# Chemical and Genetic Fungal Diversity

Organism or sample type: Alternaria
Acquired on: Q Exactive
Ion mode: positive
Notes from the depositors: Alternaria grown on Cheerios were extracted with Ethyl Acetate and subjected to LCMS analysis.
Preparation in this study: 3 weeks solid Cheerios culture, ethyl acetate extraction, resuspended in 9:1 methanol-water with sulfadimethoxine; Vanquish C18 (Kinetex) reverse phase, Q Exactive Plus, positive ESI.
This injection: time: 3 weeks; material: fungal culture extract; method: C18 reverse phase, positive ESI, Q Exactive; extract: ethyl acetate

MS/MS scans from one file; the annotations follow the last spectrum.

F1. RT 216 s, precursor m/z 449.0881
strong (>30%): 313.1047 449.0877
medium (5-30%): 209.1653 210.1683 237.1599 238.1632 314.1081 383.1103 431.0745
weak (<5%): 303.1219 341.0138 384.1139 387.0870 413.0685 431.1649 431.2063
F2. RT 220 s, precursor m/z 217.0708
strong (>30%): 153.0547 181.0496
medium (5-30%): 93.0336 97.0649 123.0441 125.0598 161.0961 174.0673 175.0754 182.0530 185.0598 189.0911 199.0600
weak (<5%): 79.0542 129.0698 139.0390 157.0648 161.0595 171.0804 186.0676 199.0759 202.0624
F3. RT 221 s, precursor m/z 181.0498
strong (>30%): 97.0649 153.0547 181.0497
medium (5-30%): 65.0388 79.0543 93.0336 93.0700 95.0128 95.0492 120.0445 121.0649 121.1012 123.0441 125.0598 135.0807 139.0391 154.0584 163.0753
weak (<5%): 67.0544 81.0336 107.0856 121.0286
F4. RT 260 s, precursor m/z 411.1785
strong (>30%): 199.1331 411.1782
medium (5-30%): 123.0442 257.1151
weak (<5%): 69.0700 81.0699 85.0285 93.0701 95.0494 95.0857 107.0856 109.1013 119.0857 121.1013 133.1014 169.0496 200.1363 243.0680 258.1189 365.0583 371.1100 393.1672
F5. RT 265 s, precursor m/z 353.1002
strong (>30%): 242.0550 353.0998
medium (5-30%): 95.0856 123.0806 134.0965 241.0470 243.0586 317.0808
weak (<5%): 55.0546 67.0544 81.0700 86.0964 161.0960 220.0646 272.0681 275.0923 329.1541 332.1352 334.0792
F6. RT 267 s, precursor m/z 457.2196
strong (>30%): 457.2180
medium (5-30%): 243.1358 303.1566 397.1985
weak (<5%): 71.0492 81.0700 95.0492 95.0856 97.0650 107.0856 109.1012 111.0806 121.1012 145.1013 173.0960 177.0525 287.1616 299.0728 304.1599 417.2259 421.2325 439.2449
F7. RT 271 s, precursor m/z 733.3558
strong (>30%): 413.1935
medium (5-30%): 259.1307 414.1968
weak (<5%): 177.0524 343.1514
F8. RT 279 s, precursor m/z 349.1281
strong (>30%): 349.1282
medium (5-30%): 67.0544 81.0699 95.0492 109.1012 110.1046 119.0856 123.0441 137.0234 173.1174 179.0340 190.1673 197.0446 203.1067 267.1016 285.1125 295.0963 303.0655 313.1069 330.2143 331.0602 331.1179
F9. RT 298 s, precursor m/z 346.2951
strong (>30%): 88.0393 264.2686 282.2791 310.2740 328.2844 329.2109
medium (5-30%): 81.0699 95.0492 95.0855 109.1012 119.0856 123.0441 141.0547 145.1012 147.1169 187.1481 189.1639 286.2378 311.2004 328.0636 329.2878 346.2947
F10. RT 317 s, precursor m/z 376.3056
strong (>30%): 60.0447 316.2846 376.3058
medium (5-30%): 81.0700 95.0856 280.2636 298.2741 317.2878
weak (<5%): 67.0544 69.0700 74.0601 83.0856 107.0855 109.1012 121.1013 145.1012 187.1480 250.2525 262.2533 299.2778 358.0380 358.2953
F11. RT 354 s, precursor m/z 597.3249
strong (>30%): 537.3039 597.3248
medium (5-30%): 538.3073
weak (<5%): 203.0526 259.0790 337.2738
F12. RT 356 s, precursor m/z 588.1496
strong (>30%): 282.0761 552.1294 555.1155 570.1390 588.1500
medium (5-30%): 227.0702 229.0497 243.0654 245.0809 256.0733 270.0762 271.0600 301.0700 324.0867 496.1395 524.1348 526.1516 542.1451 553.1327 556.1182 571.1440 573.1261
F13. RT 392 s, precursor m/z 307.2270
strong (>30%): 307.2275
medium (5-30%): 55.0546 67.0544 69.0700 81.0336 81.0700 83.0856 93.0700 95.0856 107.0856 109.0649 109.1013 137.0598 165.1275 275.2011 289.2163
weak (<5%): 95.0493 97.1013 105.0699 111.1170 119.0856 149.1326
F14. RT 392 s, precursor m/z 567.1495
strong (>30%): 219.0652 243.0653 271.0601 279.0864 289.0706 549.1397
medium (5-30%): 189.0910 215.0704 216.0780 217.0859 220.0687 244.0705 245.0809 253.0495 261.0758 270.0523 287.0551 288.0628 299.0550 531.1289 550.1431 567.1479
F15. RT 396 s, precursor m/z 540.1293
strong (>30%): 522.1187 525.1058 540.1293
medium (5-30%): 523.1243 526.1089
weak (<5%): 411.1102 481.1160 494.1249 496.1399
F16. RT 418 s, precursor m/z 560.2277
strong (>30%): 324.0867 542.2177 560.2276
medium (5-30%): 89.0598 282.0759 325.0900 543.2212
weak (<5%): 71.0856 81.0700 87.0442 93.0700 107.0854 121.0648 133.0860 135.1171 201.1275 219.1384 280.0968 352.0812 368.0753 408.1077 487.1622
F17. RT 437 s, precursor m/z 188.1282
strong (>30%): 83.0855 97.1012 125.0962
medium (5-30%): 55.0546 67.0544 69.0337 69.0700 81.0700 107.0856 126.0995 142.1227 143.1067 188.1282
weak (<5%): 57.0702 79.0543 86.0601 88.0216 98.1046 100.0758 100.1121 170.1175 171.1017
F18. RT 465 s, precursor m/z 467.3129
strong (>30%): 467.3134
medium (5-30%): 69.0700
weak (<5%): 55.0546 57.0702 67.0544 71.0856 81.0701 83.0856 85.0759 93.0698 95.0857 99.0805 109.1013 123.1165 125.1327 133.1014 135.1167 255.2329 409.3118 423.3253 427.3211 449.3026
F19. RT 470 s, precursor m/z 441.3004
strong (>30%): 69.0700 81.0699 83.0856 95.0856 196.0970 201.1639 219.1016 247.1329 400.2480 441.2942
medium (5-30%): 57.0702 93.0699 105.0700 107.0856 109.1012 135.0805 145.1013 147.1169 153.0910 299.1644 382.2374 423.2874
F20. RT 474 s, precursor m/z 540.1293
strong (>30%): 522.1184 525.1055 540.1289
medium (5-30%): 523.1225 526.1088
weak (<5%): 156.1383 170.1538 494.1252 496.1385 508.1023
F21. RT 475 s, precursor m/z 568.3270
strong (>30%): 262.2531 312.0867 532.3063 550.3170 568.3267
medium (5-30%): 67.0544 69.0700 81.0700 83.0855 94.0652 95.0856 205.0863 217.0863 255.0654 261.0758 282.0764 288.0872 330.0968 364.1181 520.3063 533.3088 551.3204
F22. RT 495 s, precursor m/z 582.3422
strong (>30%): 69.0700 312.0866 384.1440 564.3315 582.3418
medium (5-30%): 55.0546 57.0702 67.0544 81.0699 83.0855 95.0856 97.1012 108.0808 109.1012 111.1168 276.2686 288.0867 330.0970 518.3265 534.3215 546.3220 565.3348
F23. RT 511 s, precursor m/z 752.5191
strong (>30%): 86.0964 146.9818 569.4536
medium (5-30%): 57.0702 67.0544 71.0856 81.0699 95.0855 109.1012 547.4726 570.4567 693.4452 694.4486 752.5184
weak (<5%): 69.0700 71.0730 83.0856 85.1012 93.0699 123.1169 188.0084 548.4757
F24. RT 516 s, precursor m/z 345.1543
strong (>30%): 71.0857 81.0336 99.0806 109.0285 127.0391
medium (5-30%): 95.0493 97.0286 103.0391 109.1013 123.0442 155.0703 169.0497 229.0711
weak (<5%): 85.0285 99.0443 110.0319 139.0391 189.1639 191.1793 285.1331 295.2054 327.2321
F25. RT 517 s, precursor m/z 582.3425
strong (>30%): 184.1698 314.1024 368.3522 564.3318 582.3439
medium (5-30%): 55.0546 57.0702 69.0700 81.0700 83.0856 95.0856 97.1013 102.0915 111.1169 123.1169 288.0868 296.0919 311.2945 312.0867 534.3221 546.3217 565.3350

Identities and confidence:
F1 (449.0881): Likely formula C19H22O9S ([M+Na]+, ion C19H22NaO9S+). Another ion of the same compound would help confirm this. Confidence 0.91.
Peaks:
  449.0877 precursor
  383.1103 C19H20NaO7+
  313.1047 C16H18NaO5+
F2 (217.0708): Likely formula C9H12O6 ([M+H]+, ion C9H13O6+). Confidence 0.97.
Peaks:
  199.0600 C9H11O5+
  181.0496 C9H9O4+
  153.0547 C8H9O3+
  125.0598 C7H9O2+
  123.0441 C7H7O2+
  97.0649 C6H9O+
  93.0336 C6H5O+
F3 (181.0498): The ion is C9H9O4+.
Peaks:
  181.0497 precursor
  153.0547 C8H9O3+
  139.0391 C7H7O3+
  125.0598 C7H9O2+
  123.0441 C7H7O2+
  97.0649 C6H9O+
  95.0492 C6H7O+
  95.0128 C5H3O2+
  93.0700 C7H9+
  93.0336 C6H5O+
  79.0543 C6H7+
  65.0388 C5H5+
F4 (411.1785): Likely formula C22H28O6 ([M+Na]+, ion C22H28NaO6+).
Peaks:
  411.1782 precursor
  393.1672 C22H26NaO5+
  257.1151 C14H18NaO3+
  199.1331 C11H19O3+
  169.0496 C8H9O4+
  133.1014 C10H13+
  123.0442 C7H7O2+
  121.1013 C9H13+
  119.0857 C9H11+
  109.1013 C8H13+
  107.0856 C8H11+
  95.0857 C7H11+
  95.0494 C6H7O+
  93.0701 C7H9+
  85.0285 C4H5O2+
  81.0699 C6H9+
  69.0700 C5H9+
F5 (353.1002): Likely formula C18H18O6 ([M+Na]+, ion C18H18NaO6+). Confidence 0.90.
Peaks:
  353.0998 precursor
  242.0550 C12H11NaO4+•
  241.0470 C12H10NaO4+
  123.0806 C8H11O+
  95.0856 C7H11+
  67.0544 C5H7+
F6 (457.2196): Likely formula C24H34O7 ([M+Na]+, ion C24H34NaO7+).
Peaks:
  457.2180 precursor
  397.1985 C22H30NaO5+
  303.1566 C16H24NaO4+
  287.1616 C16H24NaO3+
  243.1358 C14H20NaO2+
  177.0525 C8H10NaO3+
  173.0960 C12H13O+
  145.1013 C11H13+
  121.1012 C9H13+
  111.0806 C7H11O+
  109.1012 C8H13+
  107.0856 C8H11+
  97.0650 C6H9O+
  95.0856 C7H11+
  95.0492 C6H7O+
  81.0700 C6H9+
  71.0492 C4H7O+
F7 (733.3558): Unknown.
F8 (349.1281): Best ion formula, uncertain: C18H21O7+. Another ion of the same compound would help confirm this.
Peaks:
  349.1282 precursor
  331.1179 C18H19O6+
  313.1069 C18H17O5+
  295.0963 C18H15O4+
  285.1125 C17H17O4+
  267.1016 C17H15O3+
  203.1067 C13H15O2+
  197.0446 C9H9O5+
  179.0340 C9H7O4+
  137.0234 C7H5O3+
  123.0441 C7H7O2+
  119.0856 C9H11+
  109.1012 C8H13+
  95.0492 C6H7O+
  81.0699 C6H9+
  67.0544 C5H7+
F9 (346.2951): Likely formula C19H39NO4 ([M+H]+, ion C19H40NO4+).
Peaks:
  346.2947 precursor
  328.2844 C19H38NO3+
  310.2740 C19H36NO2+
  286.2378 C16H32NO3+
  282.2791 C18H36NO+
  264.2686 C18H34N+
  189.1639 C14H21+
  187.1481 C14H19+
  147.1169 C11H15+
  145.1012 C11H13+
  141.0547 C7H9O3+
  123.0441 C7H7O2+
  119.0856 C9H11+
  109.1012 C8H13+
  95.0855 C7H11+
  95.0492 C6H7O+
  88.0393 C3H6NO2+
  81.0699 C6H9+
F10 (376.3056): The ion is C20H42NO5+.
Peaks:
  376.3058 precursor
  358.2953 C20H40NO4+
  316.2846 C18H38NO3+
  298.2741 C18H36NO2+
  280.2636 C18H34NO+
  262.2533 C18H32N+
  109.1012 C8H13+
  95.0856 C7H11+
  81.0700 C6H9+
  60.0447 C2H6NO+
F11 (597.3249): Likely formula C29H50O11 ([M+Na]+, ion C29H50NaO11+).
Peaks:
  597.3248 precursor
  537.3039 C27H46NaO9+
F12 (588.1496): Likely formula C31H25NO11 ([M+H]+, ion C31H26NO11+). Confidence 0.95.
Peaks:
  588.1500 precursor
  573.1261 C30H23NO11+•
  570.1390 C31H24NO10+
  555.1155 C30H21NO10+•
  552.1294 C31H22NO9+
  542.1451 C30H24NO9+
  526.1516 C30H24NO8+
  524.1348 C30H22NO8+
  496.1395 C29H22NO7+
  324.0867 C18H14NO5+
  301.0700 C16H13O6+
  282.0761 C16H12NO4+
  271.0600 C15H11O5+
  270.0762 C15H12NO4+
  256.0733 C15H12O4+•
  245.0809 C14H13O4+
  243.0654 C14H11O4+
  229.0497 C13H9O4+
  227.0702 C14H11O3+
F13 (307.2270): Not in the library, but it fragments like FA 18:4 offset by +30.0106 = +CH2O. Likely C19H30O3, observed as [M+H]+. The formula is firmer than the structure.
Peaks:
  307.2275 precursor
  289.2163 C19H29O2+
  165.1275 C11H17O+
  149.1326 C11H17+
  119.0856 C9H11+
  109.1013 C8H13+
  109.0649 C7H9O+
  107.0856 C8H11+
  105.0699 C8H9+
  97.1013 C7H13+
  95.0856 C7H11+
  95.0493 C6H7O+
  93.0700 C7H9+
  83.0856 C6H11+
  81.0700 C6H9+
  81.0336 C5H5O+
  69.0700 C5H9+
  67.0544 C5H7+
  55.0546 C4H7+
F14 (567.1495): Likely formula C29H26O12 ([M+H]+, ion C29H27O12+).
Peaks:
  567.1479 precursor
  549.1397 C29H25O11+
  531.1289 C29H23O10+
  299.0550 C16H11O6+
  289.0706 C15H13O6+
  288.0628 C15H12O6+•
  287.0551 C15H11O6+
  279.0864 C14H15O6+
  271.0601 C15H11O5+
  270.0523 C15H10O5+•
  261.0758 C14H13O5+
  253.0495 C15H9O4+
  245.0809 C14H13O4+
  243.0653 C14H11O4+
  219.0652 C12H11O4+
  217.0859 C13H13O3+
  215.0704 C13H11O3+
  189.0910 C12H13O2+
F15 (540.1293): The ion is C30H22NO9+. Class: Isoquinolines and derivatives. Confidence 0.94.
Peaks:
  540.1293 precursor
  525.1058 C29H19NO9+•
  522.1187 C30H20NO8+
  496.1399 C29H22NO7+
F16 (560.2277): Level 4: C32H33NO8 | [M+H]+.
Peaks:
  560.2276 precursor
  542.2177 C32H32NO7+
  324.0867 C18H14NO5+
  282.0759 C16H12NO4+
F17 (188.1282): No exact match. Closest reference: Azelaic acid, O=C(O)CCCCCCCC(=O)O ([M+H]+ 189.1121), shifted by -0.9840 (+HN -O). Ion C9H18NO3+, neutral C9H17NO3. Reads as O replaced by NH (such as acid to amide). The link is tentative.
Peaks:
  188.1282 precursor
  171.1017 C9H15O3+
  170.1175 C9H16NO2+
  143.1067 C8H15O2+
  142.1227 C8H16NO+
  125.0962 C8H13O+
  107.0856 C8H11+
  100.1121 C6H14N+
  97.1012 C7H13+
  86.0601 C4H8NO+
  83.0855 C6H11+
  81.0700 C6H9+
  79.0543 C6H7+
  69.0700 C5H9+
  69.0337 C4H5O+
  67.0544 C5H7+
  55.0546 C4H7+
F18 (467.3129): Likely formula C28H44O4 ([M+Na]+, ion C28H44NaO4+). Confidence 0.90.
Peaks:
  467.3134 precursor
  449.3026 C28H42NaO3+
  427.3211 C28H43O3+
  255.2329 C16H31O2+
  135.1167 C10H15+
  133.1014 C10H13+
  125.1327 C9H17+
  123.1165 C9H15+
  109.1013 C8H13+
  99.0805 C6H11O+
  95.0857 C7H11+
  93.0698 C7H9+
  83.0856 C6H11+
  81.0701 C6H9+
  71.0856 C5H11+
  69.0700 C5H9+
  67.0544 C5H7+
  57.0702 C4H9+
  55.0546 C4H7+
F19 (441.3004): No confident match or formula.
F20 (540.1293): The ion is C30H22NO9+. Confidence 0.94.
Peaks:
  540.1289 precursor
  525.1055 C29H19NO9+•
  522.1184 C30H20NO8+
  508.1023 C29H18NO8+
F21 (568.3270): Best ion formula, uncertain: C33H46NO7+. Confidence 0.83.
Peaks:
  568.3267 precursor
  550.3170 C33H44NO6+
  532.3063 C33H42NO5+
  520.3063 C32H42NO5+
  330.0968 C17H16NO6+
  312.0867 C17H14NO5+
  288.0872 C15H14NO5+
  282.0764 C16H12NO4+
  262.2531 C18H32N+
  261.0758 C14H13O5+
  255.0654 C15H11O4+
  217.0863 C13H13O3+
  205.0863 C12H13O3+
  95.0856 C7H11+
  94.0652 C6H8N+
  83.0855 C6H11+
  81.0700 C6H9+
  69.0700 C5H9+
  67.0544 C5H7+
F22 (582.3422): Best ion formula, uncertain: C34H48NO7+.
Peaks:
  582.3418 precursor
  564.3315 C34H46NO6+
  546.3220 C34H44NO5+
  534.3215 C33H44NO5+
  518.3265 C33H44NO4+
  384.1440 C21H22NO6+
  330.0970 C17H16NO6+
  312.0866 C17H14NO5+
  288.0867 C15H14NO5+
  276.2686 C19H34N+
  111.1168 C8H15+
  109.1012 C8H13+
  108.0808 C7H10N+
  97.1012 C7H13+
  95.0856 C7H11+
  83.0855 C6H11+
  81.0699 C6H9+
  69.0700 C5H9+
  67.0544 C5H7+
  57.0702 C4H9+
  55.0546 C4H7+
F23 (752.5191): Likely formula C40H76NO8P ([M+Na]+, ion C40H76NNaO8P+). Class: Glycerophospholipids.
Peaks:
  752.5184 precursor
  693.4452 C37H67NaO8P+
  547.4726 C35H63O4+
  188.0084 C4H8NNaO4P+
  146.9818 C2H5NaO4P+
  109.1012 C8H13+
  95.0855 C7H11+
  86.0964 C5H12N+
  81.0699 C6H9+
  71.0856 C5H11+
  67.0544 C5H7+
  57.0702 C4H9+
F24 (345.1543): Best ion formula, uncertain: C16H25O8+. Confidence 0.88.
Peaks:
  285.1331 C14H21O6+
  229.0711 C10H13O6+
  169.0497 C8H9O4+
  155.0703 C8H11O3+
  139.0391 C7H7O3+
  127.0391 C6H7O3+
  123.0442 C7H7O2+
  109.1013 C8H13+
  109.0285 C6H5O2+
  103.0391 C4H7O3+
  99.0806 C6H11O+
  99.0443 C5H7O2+
  97.0286 C5H5O2+
  95.0493 C6H7O+
  81.0336 C5H5O+
  71.0857 C5H11+
F25 (582.3425): The ion is best explained as C34H48NO7+.
Peaks:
  582.3439 precursor
  564.3318 C34H46NO6+
  546.3217 C34H44NO5+
  534.3221 C33H44NO5+
  314.1024 C17H16NO5+
  312.0867 C17H14NO5+
  311.2945 C20H39O2+
  296.0919 C17H14NO4+
  288.0868 C15H14NO5+
  184.1698 C11H22NO+
  123.1169 C9H15+
  111.1169 C8H15+
  102.0915 C5H12NO+
  97.1013 C7H13+
  95.0856 C7H11+
  83.0856 C6H11+
  81.0700 C6H9+
  69.0700 C5H9+
  57.0702 C4H9+
  55.0546 C4H7+
